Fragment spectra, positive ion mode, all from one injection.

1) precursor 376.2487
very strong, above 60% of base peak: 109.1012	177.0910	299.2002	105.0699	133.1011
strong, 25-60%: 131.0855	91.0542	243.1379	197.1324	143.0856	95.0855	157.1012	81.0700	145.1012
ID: Ion C22H34NO4+, likely [M+NH4]+ of C22H30O4; structure open. Retention 10.4 min.
Assigned peaks: 81.0700 = C6H9+; 91.0542 = C7H7+; 95.0855 = C7H11+; 105.0699 = C8H9+; 109.1012 = C8H13+; 133.1011 = C10H13+; 143.0856 = C11H11+; 157.1012 = C12H13+; 177.0910 = C11H13O2+; 197.1324 = C15H17+; 243.1379 = C16H19O2+; 299.2002 = C20H27O2+ (C2H7NO2 lost)

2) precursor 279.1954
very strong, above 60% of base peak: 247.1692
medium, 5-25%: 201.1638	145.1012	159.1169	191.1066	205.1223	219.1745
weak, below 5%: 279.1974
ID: Ion formula C17H27O3+; adduct and structure open. Retention 10.3 min.
Assigned peaks: 159.1169 = C12H15+; 191.1066 = C12H15O2+ (C5H12O lost); 201.1638 = C15H21+ (C2H6O3 lost); 205.1223 = C13H17O2+ (C4H10O lost); 219.1745 = C15H23O+ (C2H4O2 lost); 247.1692 = C16H23O2+ (CH4O lost); 279.1974 = precursor

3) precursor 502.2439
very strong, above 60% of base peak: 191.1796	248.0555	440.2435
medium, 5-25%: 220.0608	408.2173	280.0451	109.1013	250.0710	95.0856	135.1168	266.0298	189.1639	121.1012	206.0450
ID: Ion formula C27H36NO8+; adduct and structure open. Retention 10.3 min.
Assigned peaks: 95.0856 = C7H11+; 109.1013 = C8H13+; 121.1012 = C9H13+; 135.1168 = C10H15+; 189.1639 = C14H21+; 191.1796 = C14H23+; 206.0450 = C10H8NO4+; 220.0608 = C11H10NO4+; 248.0555 = C12H10NO5+; 250.0710 = C12H12NO5+; 266.0298 = C11H8NO7+; 280.0451 = C12H10NO7+; 408.2173 = C25H30NO4+ (C2H6O4 lost); 440.2435 = C26H34NO5+ (CH2O3 lost)

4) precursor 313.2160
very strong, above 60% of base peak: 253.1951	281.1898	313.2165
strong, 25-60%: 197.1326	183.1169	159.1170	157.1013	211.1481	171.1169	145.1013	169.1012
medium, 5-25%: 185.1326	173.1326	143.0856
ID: Ion formula C21H29O2+; adduct and structure open. Retention 10.4 min.
Assigned peaks: 143.0856 = C11H11+; 157.1013 = C12H13+; 159.1170 = C12H15+; 169.1012 = C13H13+; 171.1169 = C13H15+; 173.1326 = C13H17+; 183.1169 = C14H15+; 185.1326 = C14H17+; 197.1326 = C15H17+; 211.1481 = C16H19+; 253.1951 = C19H25+ (C2H4O2 lost); 281.1898 = C20H25O+ (CH4O lost); 313.2165 = precursor

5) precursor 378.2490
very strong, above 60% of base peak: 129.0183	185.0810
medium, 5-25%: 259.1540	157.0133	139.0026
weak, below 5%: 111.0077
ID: [M+NH4]+, C18H32O7, CCCCOC(=O)CC(O)(CC(=O)OCCCC)C(=O)OCCCC, Tributyl citrate [level 2]. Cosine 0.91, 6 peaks. Retention 10.5 min.
Assigned peaks: 111.0077 = C5H3O3+; 129.0183 = C5H5O4+; 157.0133 = C6H5O5+; 185.0810 = C9H13O4+; 259.1540 = C13H23O5+

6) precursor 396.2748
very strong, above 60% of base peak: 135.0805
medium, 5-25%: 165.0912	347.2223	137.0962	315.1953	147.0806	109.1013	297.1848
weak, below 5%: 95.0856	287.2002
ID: Ion C22H38NO5+, likely [M+NH4]+ of C22H34O5; structure open. Retention 10.5 min.
Assigned peaks: 95.0856 = C7H11+; 109.1013 = C8H13+; 135.0805 = C9H11O+; 137.0962 = C9H13O+; 147.0806 = C10H11O+; 165.0912 = C10H13O2+; 287.2002 = C19H27O2+; 297.1848 = C20H25O2+ (C2H13NO3 lost); 315.1953 = C20H27O3+ (C2H11NO2 lost); 347.2223 = C21H31O4+ (CH7NO lost)

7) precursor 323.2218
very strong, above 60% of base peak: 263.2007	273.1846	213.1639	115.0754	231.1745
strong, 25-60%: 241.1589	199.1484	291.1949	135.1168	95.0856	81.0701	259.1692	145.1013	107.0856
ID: Ion formula C19H31O4+; adduct and structure open. Retention 10.5 min.
Assigned peaks: 81.0701 = C6H9+; 95.0856 = C7H11+; 107.0856 = C8H11+; 115.0754 = C6H11O2+; 135.1168 = C10H15+; 213.1639 = C16H21+; 231.1745 = C16H23O+ (C3H8O3 lost); 241.1589 = C17H21O+ (C2H10O3 lost); 259.1692 = C17H23O2+ (C2H8O2 lost); 263.2007 = C17H27O2+ (C2H4O2 lost); 273.1846 = C18H25O2+ (CH6O2 lost); 291.1949 = C18H27O3+ (CH4O lost)

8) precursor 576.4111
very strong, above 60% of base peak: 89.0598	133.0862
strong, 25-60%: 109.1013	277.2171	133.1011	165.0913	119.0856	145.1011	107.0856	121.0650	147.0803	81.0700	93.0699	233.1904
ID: Best ion formula, uncertain: C30H58NO9+. Retention 10.4 min.
Assigned peaks: 81.0700 = C6H9+; 89.0598 = C4H9O2+; 93.0699 = C7H9+; 107.0856 = C8H11+; 109.1013 = C8H13+; 119.0856 = C9H11+; 121.0650 = C8H9O+; 133.0862 = C6H13O3+; 133.1011 = C10H13+; 147.0803 = C10H11O+; 165.0913 = C10H13O2+; 233.1904 = C16H25O+; 277.2171 = C18H29O2+

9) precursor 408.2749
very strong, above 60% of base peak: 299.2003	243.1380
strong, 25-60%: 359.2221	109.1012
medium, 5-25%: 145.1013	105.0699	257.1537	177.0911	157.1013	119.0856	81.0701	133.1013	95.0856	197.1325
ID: Ion C23H38NO5+, likely [M+NH4]+ of C23H34O5; structure open. Retention 10.4 min.
Assigned peaks: 81.0701 = C6H9+; 95.0856 = C7H11+; 105.0699 = C8H9+; 109.1012 = C8H13+; 119.0856 = C9H11+; 133.1013 = C10H13+; 157.1013 = C12H13+; 177.0911 = C11H13O2+; 197.1325 = C15H17+; 299.2003 = C20H27O2+; 359.2221 = C22H31O4+ (CH7NO lost)

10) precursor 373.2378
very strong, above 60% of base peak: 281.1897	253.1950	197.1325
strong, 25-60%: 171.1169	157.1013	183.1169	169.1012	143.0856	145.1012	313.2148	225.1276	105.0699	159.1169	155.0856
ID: Ion formula C23H33O4+; adduct and structure open. Retention 10.3 min.
Assigned peaks: 105.0699 = C8H9+; 143.0856 = C11H11+; 155.0856 = C12H11+; 157.1013 = C12H13+; 159.1169 = C12H15+; 169.1012 = C13H13+; 171.1169 = C13H15+; 183.1169 = C14H15+; 197.1325 = C15H17+; 225.1276 = C16H17O+; 253.1950 = C19H25+; 281.1897 = C20H25O+ (C3H8O3 lost)

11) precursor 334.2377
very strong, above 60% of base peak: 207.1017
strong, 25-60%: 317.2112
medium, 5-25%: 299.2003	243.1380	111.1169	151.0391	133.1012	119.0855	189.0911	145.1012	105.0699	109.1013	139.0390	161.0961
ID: Ion formula C20H32NO3+; adduct and structure open. Retention 10.3 min.
Assigned peaks: 105.0699 = C8H9+; 109.1013 = C8H13+; 111.1169 = C8H15+; 119.0855 = C9H11+; 133.1012 = C10H13+; 139.0390 = C7H7O3+; 151.0391 = C8H7O3+; 161.0961 = C11H13O+; 189.0911 = C12H13O2+; 207.1017 = C12H15O3+; 299.2003 = C20H27O2+ (H2O + NH3 lost); 317.2112 = C20H29O3+ (NH3 lost)

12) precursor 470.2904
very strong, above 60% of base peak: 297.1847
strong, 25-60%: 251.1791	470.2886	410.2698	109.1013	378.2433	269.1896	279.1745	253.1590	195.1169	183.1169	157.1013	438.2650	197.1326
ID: Ion formula C28H40NO5+; adduct and structure open. Retention 10.3 min.
Assigned peaks: 109.1013 = C8H13+; 157.1013 = C12H13+; 183.1169 = C14H15+; 195.1169 = C15H15+; 197.1326 = C15H17+; 251.1791 = C19H23+; 253.1590 = C18H21O+; 269.1896 = C19H25O+; 279.1745 = C20H23O+; 297.1847 = C20H25O2+; 378.2433 = C25H32NO2+ (C3H8O3 lost); 410.2698 = C26H36NO3+ (C2H4O2 lost); 438.2650 = C27H36NO4+ (CH4O lost); 470.2886 = precursor

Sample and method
Source given for the study: environmental samples
Instrument: Q Exactive
Study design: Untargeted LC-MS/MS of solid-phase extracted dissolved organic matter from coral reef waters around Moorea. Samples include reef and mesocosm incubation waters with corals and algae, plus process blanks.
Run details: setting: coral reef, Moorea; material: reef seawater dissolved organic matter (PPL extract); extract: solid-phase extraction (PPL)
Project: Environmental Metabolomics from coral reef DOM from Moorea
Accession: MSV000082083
